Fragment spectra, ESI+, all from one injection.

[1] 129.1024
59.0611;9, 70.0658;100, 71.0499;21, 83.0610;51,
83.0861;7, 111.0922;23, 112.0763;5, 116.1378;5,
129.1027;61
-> C6H13N2O+; most likely C6H12N2O as [M+H]+. No structure assigned. Retention 203 s.

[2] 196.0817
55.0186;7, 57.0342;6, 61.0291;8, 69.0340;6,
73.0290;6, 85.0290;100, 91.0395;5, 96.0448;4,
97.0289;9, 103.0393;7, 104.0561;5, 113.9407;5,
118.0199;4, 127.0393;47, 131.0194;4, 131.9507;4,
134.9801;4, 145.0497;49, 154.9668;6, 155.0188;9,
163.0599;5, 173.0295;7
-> Ion formula C6H14NO6+; adduct and structure open. Retention 203 s.

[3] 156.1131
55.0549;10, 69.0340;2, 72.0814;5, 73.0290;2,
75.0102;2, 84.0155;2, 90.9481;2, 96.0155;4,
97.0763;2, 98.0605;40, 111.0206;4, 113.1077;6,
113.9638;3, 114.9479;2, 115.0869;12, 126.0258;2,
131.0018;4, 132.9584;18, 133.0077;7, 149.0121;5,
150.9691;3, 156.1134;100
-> Ion formula C7H14N3O+; adduct and structure open. Retention 204 s.

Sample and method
Source: Gossypium
MS platform: Q Exactive
Preparation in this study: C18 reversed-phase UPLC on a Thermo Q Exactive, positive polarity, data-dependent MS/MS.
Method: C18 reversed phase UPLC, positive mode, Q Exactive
Material: cotton leaves
Study: Massive Cotton pos gutcontent faeces
